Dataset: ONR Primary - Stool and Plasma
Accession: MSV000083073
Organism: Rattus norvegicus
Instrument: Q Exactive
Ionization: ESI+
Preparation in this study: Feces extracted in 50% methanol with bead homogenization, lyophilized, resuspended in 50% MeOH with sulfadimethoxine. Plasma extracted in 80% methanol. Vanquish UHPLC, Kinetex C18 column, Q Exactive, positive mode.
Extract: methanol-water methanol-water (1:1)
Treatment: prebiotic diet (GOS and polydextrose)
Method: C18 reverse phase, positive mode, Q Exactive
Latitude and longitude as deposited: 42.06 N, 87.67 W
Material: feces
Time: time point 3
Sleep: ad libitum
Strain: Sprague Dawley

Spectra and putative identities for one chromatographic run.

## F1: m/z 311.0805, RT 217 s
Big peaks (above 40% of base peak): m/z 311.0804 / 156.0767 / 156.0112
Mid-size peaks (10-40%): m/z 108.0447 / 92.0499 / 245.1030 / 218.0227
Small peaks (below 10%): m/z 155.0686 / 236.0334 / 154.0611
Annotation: Putatively Sulfadimethoxine (C12H14N4O4S, [M+H]+): COc1cc(NS(=O)(=O)c2ccc(N)cc2)nc(OC)n1 Alternative with the same formula: Sulfadoxine (COc1ncnc(NS(=O)(=O)c2ccc(N)cc2)c1OC). Compound class: Benzenoids > Benzene and substituted derivatives.
Peak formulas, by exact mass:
92.0499 C6H6N+
108.0447 C6H6NO+
154.0611 C6H8N3O2+
156.0112 C6H6NO2S+
156.0767 C6H10N3O2+
218.0227 C6H8N3O4S+ (C6H7N lost)
245.1030 C12H13N4O2+ (H2O2S lost)
311.0804 precursor

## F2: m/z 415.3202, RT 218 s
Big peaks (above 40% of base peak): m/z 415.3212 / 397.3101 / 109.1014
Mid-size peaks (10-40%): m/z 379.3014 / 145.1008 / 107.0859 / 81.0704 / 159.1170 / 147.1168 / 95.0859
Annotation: The ion is C27H43O3+. Class: Steroids and steroid derivatives.
Peak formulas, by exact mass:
81.0704 C6H9+
95.0859 C7H11+
107.0859 C8H11+
109.1014 C8H13+
145.1008 C11H13+
147.1168 C11H15+
159.1170 C12H15+
379.3014 C27H39O+ (2 H2O lost)
397.3101 C27H41O2+ (H2O lost)
415.3212 precursor

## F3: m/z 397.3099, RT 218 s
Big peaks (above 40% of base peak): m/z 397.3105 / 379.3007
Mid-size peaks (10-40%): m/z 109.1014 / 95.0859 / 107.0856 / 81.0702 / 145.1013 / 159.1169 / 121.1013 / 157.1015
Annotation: The ion is C27H41O2+. Class: Steroids and steroid derivatives.
Peak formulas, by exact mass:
81.0702 C6H9+
95.0859 C7H11+
107.0856 C8H11+
109.1014 C8H13+
121.1013 C9H13+
145.1013 C11H13+
157.1015 C12H13+
159.1169 C12H15+
379.3007 C27H39O+ (H2O lost)
397.3105 precursor

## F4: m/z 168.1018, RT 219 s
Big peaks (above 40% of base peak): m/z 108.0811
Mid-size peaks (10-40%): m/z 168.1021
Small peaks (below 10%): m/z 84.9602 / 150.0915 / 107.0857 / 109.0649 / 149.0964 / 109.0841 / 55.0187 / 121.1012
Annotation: The ion is C9H14NO2+.
Peak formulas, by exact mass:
107.0857 C8H11+ (CH3NO2 lost)
108.0811 C7H10N+ (C2H4O2 lost)
109.0649 C7H9O+ (C2H5NO lost)
150.0915 C9H12NO+ (H2O lost)
168.1021 precursor

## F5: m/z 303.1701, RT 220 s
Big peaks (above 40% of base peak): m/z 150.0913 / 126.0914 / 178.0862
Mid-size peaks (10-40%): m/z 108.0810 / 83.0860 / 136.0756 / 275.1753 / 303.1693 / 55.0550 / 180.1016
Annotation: The ion is C17H23N2O3+.
Peak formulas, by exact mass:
55.0550 C4H7+
83.0860 C6H11+
108.0810 C7H10N+
126.0914 C7H12NO+
136.0756 C8H10NO+
150.0913 C9H12NO+
178.0862 C10H12NO2+
180.1016 C10H14NO2+
275.1753 C16H23N2O2+ (CO lost)
303.1693 precursor

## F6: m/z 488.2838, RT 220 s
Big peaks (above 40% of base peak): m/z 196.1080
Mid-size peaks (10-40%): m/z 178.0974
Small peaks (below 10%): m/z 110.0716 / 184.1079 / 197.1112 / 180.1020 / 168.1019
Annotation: No confident match or formula.

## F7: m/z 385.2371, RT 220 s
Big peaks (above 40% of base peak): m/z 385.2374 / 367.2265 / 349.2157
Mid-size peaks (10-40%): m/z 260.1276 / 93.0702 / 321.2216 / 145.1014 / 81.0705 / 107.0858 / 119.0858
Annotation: The ion is C24H33O4+. Class: Steroids and steroid derivatives.
Peak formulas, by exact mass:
81.0705 C6H9+
93.0702 C7H9+
107.0858 C8H11+
119.0858 C9H11+
145.1014 C11H13+
321.2216 C23H29O+ (CH2O2 + H2O lost)
349.2157 C24H29O2+ (2 H2O lost)
367.2265 C24H31O3+ (H2O lost)
385.2374 precursor

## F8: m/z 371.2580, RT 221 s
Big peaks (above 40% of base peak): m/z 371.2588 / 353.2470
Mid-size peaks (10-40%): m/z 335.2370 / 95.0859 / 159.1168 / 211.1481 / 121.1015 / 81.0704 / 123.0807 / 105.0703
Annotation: The ion is C24H35O3+. Class: Steroids and steroid derivatives.
Peak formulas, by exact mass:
81.0704 C6H9+
95.0859 C7H11+
105.0703 C8H9+
121.1015 C9H13+
123.0807 C8H11O+
159.1168 C12H15+
211.1481 C16H19+
335.2370 C24H31O+ (2 H2O lost)
353.2470 C24H33O2+ (H2O lost)
371.2588 precursor

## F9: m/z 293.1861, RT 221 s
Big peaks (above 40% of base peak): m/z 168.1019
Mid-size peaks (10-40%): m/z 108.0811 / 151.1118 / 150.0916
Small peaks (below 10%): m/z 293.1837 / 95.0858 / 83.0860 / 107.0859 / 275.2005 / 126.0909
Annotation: The ion is C16H25N2O3+.
Peak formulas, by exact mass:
83.0860 C6H11+
95.0858 C7H11+
107.0859 C8H11+
108.0811 C7H10N+
126.0909 C7H12NO+
150.0916 C9H12NO+
151.1118 C10H15O+
168.1019 C9H14NO2+
293.1837 precursor

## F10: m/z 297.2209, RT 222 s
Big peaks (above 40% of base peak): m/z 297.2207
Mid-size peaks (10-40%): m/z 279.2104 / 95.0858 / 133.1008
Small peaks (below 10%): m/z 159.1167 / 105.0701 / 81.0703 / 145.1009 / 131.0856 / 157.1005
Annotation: The ion is C21H29O+. Class: Steroids and steroid derivatives.
Ranked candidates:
CC(=O)C1CCC2C3=CC=C4C=CCCC4(C)C3CCC12C as [M+H]+ 0.11
CC(=O)C1CCC2=C3CC=C4CC(O)CCC4(C)C3CCC21C as [M+H-H2O]+ 0.09
CC(=O)C1CCC2C3C=CC4=CCCCC4(C)C3CC(O)C12C as [M+H-H2O]+ 0.03
other 0.77
Peak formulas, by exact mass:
81.0703 C6H9+
95.0858 C7H11+
105.0701 C8H9+
131.0856 C10H11+
133.1008 C10H13+
145.1009 C11H13+
157.1005 C12H13+
159.1167 C12H15+
279.2104 C21H27+ (H2O lost)
297.2207 precursor

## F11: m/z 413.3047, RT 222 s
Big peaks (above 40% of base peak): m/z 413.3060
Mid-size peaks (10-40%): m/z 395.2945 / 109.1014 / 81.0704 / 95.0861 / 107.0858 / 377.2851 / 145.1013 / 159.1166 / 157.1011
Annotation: The ion is C27H41O3+.
Ranked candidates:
Calcipotriol, C=C1C(=CC=C2CCCC3(C)C2CCC3C(C)C=CC(O)C2CC2)CC(O)CC1O as [M+H]+ 0.11
CC(C)(O)CCC(O)C(C)(O)C1CCC2=C3C=CC4CC(O)C(O)CC4(C)C3CCC21C as [M+H-2H2O]+ 0.05
CC(C)(O)CC=CC(C)(O)C1CCC2(O)C3=CCC4CC(O)C(O)CC4(C)C3CCC12C as [M+H-2H2O]+ 0.04
other 0.80
Peak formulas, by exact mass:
81.0704 C6H9+
95.0861 C7H11+
107.0858 C8H11+
109.1014 C8H13+
145.1013 C11H13+
157.1011 C12H13+
159.1166 C12H15+
377.2851 C27H37O+ (2 H2O lost)
395.2945 C27H39O2+ (H2O lost)
413.3060 precursor

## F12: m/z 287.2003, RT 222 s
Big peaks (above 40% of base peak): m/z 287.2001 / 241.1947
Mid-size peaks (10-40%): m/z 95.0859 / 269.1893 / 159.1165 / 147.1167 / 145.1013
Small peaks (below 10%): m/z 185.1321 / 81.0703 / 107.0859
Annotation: The ion is C19H27O2+.
Peak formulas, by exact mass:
81.0703 C6H9+
95.0859 C7H11+
107.0859 C8H11+
145.1013 C11H13+
147.1167 C11H15+
159.1165 C12H15+
185.1321 C14H17+
241.1947 C18H25+ (CH2O2 lost)
269.1893 C19H25O+ (H2O lost)
287.2001 precursor

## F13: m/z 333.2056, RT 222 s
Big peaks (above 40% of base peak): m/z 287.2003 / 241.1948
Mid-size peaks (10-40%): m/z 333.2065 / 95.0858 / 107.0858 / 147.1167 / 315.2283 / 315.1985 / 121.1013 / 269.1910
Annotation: Likely formula C20H28O4 ([M+H]+, ion C20H29O4+).
Ranked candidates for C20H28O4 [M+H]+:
Gibberellin A12, C=C1CC23CC1CCC2C1(C)CCCC(C)(C(=O)O)C1C3C(=O)O 0.12
other 0.88
Peak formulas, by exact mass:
95.0858 C7H11+
107.0858 C8H11+
121.1013 C9H13+
147.1167 C11H15+
241.1948 C18H25+ (C2H4O4 lost)
269.1910 C19H25O+ (CH2O2 + H2O lost)
287.2003 C19H27O2+ (CH2O2 lost)
333.2065 precursor

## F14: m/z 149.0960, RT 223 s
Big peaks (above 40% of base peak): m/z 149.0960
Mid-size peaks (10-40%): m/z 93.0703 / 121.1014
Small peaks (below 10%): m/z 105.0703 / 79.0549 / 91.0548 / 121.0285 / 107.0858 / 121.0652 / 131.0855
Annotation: The ion is C10H13O+.
Peak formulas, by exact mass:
79.0549 C6H7+ (C4H6O lost)
91.0548 C7H7+ (C3H6O lost)
93.0703 C7H9+ (C3H4O lost)
105.0703 C8H9+ (C2H4O lost)
107.0858 C8H11+ (C2H2O lost)
121.0652 C8H9O+ (C2H4 lost)
121.1014 C9H13+ (CO lost)
131.0855 C10H11+ (H2O lost)
149.0960 precursor

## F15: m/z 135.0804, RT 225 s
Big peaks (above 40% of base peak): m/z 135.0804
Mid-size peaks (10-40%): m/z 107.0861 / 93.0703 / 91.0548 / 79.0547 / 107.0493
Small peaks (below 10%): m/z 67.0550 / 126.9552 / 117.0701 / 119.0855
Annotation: The ion is C9H11O+.
Peak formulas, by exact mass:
67.0550 C5H7+ (C4H4O lost)
79.0547 C6H7+ (C3H4O lost)
91.0548 C7H7+ (C2H4O lost)
93.0703 C7H9+ (C2H2O lost)
107.0493 C7H7O+ (C2H4 lost)
107.0861 C8H11+ (CO lost)
117.0701 C9H9+ (H2O lost)
135.0804 precursor

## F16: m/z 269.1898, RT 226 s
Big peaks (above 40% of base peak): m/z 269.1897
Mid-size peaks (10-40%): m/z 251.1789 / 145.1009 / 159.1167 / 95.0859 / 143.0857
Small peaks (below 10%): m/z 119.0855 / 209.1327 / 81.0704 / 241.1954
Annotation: The ion is C19H25O+.
Peak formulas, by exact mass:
81.0704 C6H9+
95.0859 C7H11+
119.0855 C9H11+
143.0857 C11H11+
145.1009 C11H13+
159.1167 C12H15+
209.1327 C16H17+ (C3H8O lost)
241.1954 C18H25+ (CO lost)
251.1789 C19H23+ (H2O lost)
269.1897 precursor

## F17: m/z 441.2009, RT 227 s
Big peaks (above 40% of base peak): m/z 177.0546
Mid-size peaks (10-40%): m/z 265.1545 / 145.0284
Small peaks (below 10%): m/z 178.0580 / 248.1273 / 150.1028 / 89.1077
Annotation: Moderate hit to Diferuloyl putrescine, COc1cc(C=CC(=O)NCCCCNC(=O)C=Cc2ccc(O)c(OC)c2)ccc1O; C24H28N2O6 as [M+H]+. The formula is firmer than the structure. Class: Benzenoids / Phenols.
Peak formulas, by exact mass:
145.0284 C9H5O2+
177.0546 C10H9O3+
265.1545 C14H21N2O3+

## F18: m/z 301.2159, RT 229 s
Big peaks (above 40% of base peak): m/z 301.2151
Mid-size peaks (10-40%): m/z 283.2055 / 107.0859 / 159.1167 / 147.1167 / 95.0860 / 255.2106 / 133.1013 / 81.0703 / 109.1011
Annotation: The ion is C20H29O2+.
Peak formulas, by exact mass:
81.0703 C6H9+
95.0860 C7H11+
107.0859 C8H11+
109.1011 C8H13+
133.1013 C10H13+
147.1167 C11H15+
159.1167 C12H15+
255.2106 C19H27+ (CH2O2 lost)
283.2055 C20H27O+ (H2O lost)
301.2151 precursor

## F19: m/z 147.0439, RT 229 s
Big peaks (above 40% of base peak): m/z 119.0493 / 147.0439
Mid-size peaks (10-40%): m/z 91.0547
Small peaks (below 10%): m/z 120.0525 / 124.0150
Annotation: The ion is C9H7O2+. Possibly formed in the source.
Peak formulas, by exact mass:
91.0547 C7H7+ (C2O2 lost)
119.0493 C8H7O+ (CO lost)
147.0439 precursor

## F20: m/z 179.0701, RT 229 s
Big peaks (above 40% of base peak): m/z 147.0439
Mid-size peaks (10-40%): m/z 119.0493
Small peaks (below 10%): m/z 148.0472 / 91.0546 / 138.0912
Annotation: The ion is C10H11O3+. Class: Cinnamic acids and derivatives.
Peak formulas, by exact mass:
119.0493 C8H7O+ (C2H4O2 lost)
147.0439 C9H7O2+ (CH4O lost)

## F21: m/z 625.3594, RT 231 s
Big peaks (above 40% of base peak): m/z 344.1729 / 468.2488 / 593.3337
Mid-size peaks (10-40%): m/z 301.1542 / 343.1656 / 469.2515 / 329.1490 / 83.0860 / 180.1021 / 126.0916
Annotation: Likely formula C34H48N4O7 ([M+H]+, ion C34H49N4O7+). Class: Tetrapyrroles and derivatives.
Peak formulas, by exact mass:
83.0860 C6H11+
126.0916 C7H12NO+
180.1021 C10H14NO2+
301.1542 C17H21N2O3+
329.1490 C18H21N2O4+
343.1656 C19H23N2O4+
344.1729 C19H24N2O4+•
468.2488 C26H34N3O5+
593.3337 C33H45N4O6+ (CH4O lost)

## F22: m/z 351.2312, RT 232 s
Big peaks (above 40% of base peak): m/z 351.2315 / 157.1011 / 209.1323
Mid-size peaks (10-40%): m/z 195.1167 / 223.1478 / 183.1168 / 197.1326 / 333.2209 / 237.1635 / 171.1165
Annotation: The ion is C24H31O2+.
Peak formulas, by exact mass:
157.1011 C12H13+
171.1165 C13H15+
183.1168 C14H15+
195.1167 C15H15+
197.1326 C15H17+
209.1323 C16H17+
223.1478 C17H19+
237.1635 C18H21+
333.2209 C24H29O+ (H2O lost)
351.2315 precursor

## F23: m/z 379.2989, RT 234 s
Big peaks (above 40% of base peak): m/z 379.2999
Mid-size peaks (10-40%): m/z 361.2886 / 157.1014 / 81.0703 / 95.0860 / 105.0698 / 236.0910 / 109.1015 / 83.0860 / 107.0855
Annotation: The ion is C27H39O+. Class: Steroids and steroid derivatives.
Peak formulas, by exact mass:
81.0703 C6H9+
83.0860 C6H11+
95.0860 C7H11+
105.0698 C8H9+
107.0855 C8H11+
109.1015 C8H13+
157.1014 C12H13+
361.2886 C27H37+ (H2O lost)
379.2999 precursor

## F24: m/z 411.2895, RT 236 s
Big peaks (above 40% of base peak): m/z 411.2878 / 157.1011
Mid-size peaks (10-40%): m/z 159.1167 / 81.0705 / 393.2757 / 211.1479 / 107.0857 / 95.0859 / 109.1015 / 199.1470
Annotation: Level 3: related to the [M+H-H2O]+ ion of Iloprost, CC#CCC(C)C(O)C=CC1C(O)CC2CC(=CCCCC(=O)O)CC21, with +C5H8 (+68.0626 Da). Ion formula C27H39O3+. The link is tentative.
Peak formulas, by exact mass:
81.0705 C6H9+
95.0859 C7H11+
107.0857 C8H11+
109.1015 C8H13+
157.1011 C12H13+
159.1167 C12H15+
211.1479 C16H19+
411.2878 precursor

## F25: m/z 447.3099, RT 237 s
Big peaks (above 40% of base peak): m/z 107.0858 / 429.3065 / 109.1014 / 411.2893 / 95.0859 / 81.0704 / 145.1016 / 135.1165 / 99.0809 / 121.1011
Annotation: The ion is C27H43O5+. Class: Steroids and steroid derivatives.
Peak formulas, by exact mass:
81.0704 C6H9+
95.0859 C7H11+
99.0809 C6H11O+
107.0858 C8H11+
109.1014 C8H13+
121.1011 C9H13+
135.1165 C10H15+
145.1016 C11H13+
411.2893 C27H39O3+ (2 H2O lost)

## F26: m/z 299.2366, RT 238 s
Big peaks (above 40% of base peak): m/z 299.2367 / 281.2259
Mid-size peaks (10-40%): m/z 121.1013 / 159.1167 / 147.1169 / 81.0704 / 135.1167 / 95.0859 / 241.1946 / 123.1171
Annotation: The ion is C21H31O+. Class: Steroids and steroid derivatives.
Ranked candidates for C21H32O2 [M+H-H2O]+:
5beta-pregnan-3,20-dione, CC(=O)C1CCC2C3CCC4CC(=O)CCC4(C)C3CCC12C 0.24
C=C1CCC2C3CCC4CC(C)(O)CCC4(C=O)C3CCC12C 0.04
other 0.72
Peak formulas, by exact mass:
81.0704 C6H9+
95.0859 C7H11+
121.1013 C9H13+
123.1171 C9H15+
135.1167 C10H15+
147.1169 C11H15+
159.1167 C12H15+
241.1946 C18H25+ (C3H6O lost)
281.2259 C21H29+ (H2O lost)
299.2367 precursor

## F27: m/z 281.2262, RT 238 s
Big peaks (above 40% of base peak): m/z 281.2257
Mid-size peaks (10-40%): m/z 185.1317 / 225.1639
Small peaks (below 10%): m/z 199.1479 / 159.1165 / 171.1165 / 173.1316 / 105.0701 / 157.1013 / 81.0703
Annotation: The ion is C21H29+.
Peak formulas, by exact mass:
81.0703 C6H9+
105.0701 C8H9+
157.1013 C12H13+
159.1165 C12H15+
171.1165 C13H15+
185.1317 C14H17+ (C7H12 lost)
199.1479 C15H19+ (C6H10 lost)
225.1639 C17H21+ (C4H8 lost)
281.2257 precursor

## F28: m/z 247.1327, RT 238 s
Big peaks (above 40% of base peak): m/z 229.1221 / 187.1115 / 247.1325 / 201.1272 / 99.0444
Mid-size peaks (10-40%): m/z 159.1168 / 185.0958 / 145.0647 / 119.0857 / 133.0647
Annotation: The ion is C15H19O3+.
Peak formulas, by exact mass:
99.0444 C5H7O2+
119.0857 C9H11+
133.0647 C9H9O+
145.0647 C10H9O+
159.1168 C12H15+ (C3H4O3 lost)
185.0958 C13H13O+ (C2H6O2 lost)
187.1115 C13H15O+ (C2H4O2 lost)
201.1272 C14H17O+ (CH2O2 lost)
229.1221 C15H17O2+ (H2O lost)
247.1325 precursor

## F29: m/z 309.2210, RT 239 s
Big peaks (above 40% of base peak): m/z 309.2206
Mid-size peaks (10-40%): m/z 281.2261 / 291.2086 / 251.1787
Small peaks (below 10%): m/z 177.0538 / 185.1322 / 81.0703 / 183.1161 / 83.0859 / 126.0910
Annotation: The ion is C22H29O+.
Peak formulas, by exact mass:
81.0703 C6H9+
83.0859 C6H11+
183.1161 C14H15+
185.1322 C14H17+
281.2261 C21H29+ (CO lost)
309.2206 precursor

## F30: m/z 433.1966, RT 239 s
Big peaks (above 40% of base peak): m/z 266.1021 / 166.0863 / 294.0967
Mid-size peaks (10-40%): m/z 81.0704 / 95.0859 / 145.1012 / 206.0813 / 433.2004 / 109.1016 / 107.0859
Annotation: The ion is C22H29N2O7+.
Peak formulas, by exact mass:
81.0704 C6H9+
95.0859 C7H11+
107.0859 C8H11+
109.1016 C8H13+
145.1012 C11H13+
166.0863 C9H12NO2+
206.0813 C11H12NO3+
266.1021 C13H16NO5+
294.0967 C14H16NO6+
433.2004 precursor

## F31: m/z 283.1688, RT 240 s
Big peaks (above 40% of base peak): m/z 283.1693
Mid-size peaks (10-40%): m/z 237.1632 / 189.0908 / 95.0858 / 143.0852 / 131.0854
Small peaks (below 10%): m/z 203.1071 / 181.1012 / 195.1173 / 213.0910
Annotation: The ion is C19H23O2+.
Peak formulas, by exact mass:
95.0858 C7H11+
131.0854 C10H11+
143.0852 C11H11+
181.1012 C14H13+
189.0908 C12H13O2+ (C7H10 lost)
195.1173 C15H15+ (C4H8O2 lost)
203.1071 C13H15O2+ (C6H8 lost)
213.0910 C14H13O2+ (C5H10 lost)
237.1632 C18H21+ (CH2O2 lost)
283.1693 precursor

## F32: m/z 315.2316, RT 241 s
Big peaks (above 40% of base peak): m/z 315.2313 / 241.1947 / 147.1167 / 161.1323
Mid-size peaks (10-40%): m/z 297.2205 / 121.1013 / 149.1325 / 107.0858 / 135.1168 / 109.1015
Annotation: The ion is C21H31O2+.
Peak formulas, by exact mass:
107.0858 C8H11+
109.1015 C8H13+
121.1013 C9H13+
135.1168 C10H15+
147.1167 C11H15+
149.1325 C11H17+
161.1323 C12H17+
241.1947 C18H25+ (C3H6O2 lost)
315.2313 precursor

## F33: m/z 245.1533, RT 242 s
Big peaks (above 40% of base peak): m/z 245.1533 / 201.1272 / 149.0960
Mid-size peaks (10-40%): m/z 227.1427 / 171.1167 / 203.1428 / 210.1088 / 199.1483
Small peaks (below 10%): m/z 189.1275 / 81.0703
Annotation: The ion is C16H21O2+.
Peak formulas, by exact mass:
81.0703 C6H9+
149.0960 C10H13O+ (C6H8O lost)
171.1167 C13H15+ (C3H6O2 lost)
189.1275 C13H17O+ (C3H4O lost)
199.1483 C15H19+ (CH2O2 lost)
201.1272 C14H17O+ (C2H4O lost)
203.1428 C14H19O+ (C2H2O lost)
227.1427 C16H19O+ (H2O lost)
245.1533 precursor

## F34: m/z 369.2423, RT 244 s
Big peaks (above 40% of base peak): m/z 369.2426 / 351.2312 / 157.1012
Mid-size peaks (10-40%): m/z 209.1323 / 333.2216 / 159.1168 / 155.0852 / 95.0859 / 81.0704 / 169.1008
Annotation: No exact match. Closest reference: Muricholic acid, CC(CCC(=O)O)C1CCC2C3C(O)C(O)C4CC(O)CCC4(C)C3CCC12C ([M+H-2H2O]+ 373.2737), shifted by -4.0313 (-H4). Ion formula C24H33O3+. The formula is firmer than the structure.
Peak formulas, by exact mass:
81.0704 C6H9+
95.0859 C7H11+
155.0852 C12H11+
157.1012 C12H13+
159.1168 C12H15+
169.1008 C13H13+
209.1323 C16H17+
333.2216 C24H29O+ (2 H2O lost)
351.2312 C24H31O2+ (H2O lost)
369.2426 precursor

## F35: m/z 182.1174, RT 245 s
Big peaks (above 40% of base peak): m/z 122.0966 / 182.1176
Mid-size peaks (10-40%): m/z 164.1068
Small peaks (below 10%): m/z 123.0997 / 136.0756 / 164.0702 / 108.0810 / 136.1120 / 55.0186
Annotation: The ion is C10H16NO2+.
Peak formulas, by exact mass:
122.0966 C8H12N+ (C2H4O2 lost)
164.1068 C10H14NO+ (H2O lost)
182.1176 precursor

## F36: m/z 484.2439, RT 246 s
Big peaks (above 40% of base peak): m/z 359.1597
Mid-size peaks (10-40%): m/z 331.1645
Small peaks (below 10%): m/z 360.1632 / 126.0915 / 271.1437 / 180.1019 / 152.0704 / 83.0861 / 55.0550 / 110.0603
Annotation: The ion is C26H34N3O6+. Class: Tetrapyrroles and derivatives.
Peak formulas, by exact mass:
83.0861 C6H11+
126.0915 C7H12NO+
152.0704 C8H10NO2+
180.1019 C10H14NO2+
271.1437 C16H19N2O2+
331.1645 C18H23N2O4+
359.1597 C19H23N2O5+

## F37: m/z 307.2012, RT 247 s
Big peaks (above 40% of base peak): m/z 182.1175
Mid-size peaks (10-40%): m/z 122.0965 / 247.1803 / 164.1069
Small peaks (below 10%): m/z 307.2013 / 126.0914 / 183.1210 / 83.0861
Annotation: Tentative composition C17H27N2O3+.
Peak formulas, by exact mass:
83.0861 C6H11+
122.0965 C8H12N+
126.0914 C7H12NO+
164.1069 C10H14NO+
182.1175 C10H16NO2+
247.1803 C15H23N2O+ (C2H4O2 lost)
307.2013 precursor

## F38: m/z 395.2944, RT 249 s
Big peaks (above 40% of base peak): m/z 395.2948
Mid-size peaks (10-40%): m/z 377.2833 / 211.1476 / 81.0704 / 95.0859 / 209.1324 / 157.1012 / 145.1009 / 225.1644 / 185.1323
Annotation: The ion is C27H39O2+. Class: Steroids and steroid derivatives.
Ranked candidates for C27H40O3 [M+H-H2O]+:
Calcipotriol, C=C1C(=CC=C2CCCC3(C)C2CCC3C(C)C=CC(O)C2CC2)CC(O)CC1O 0.12
other 0.88
Peak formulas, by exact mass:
81.0704 C6H9+
95.0859 C7H11+
145.1009 C11H13+
157.1012 C12H13+
185.1323 C14H17+
209.1324 C16H17+
211.1476 C16H19+
225.1644 C17H21+
377.2833 C27H37O+ (H2O lost)
395.2948 precursor
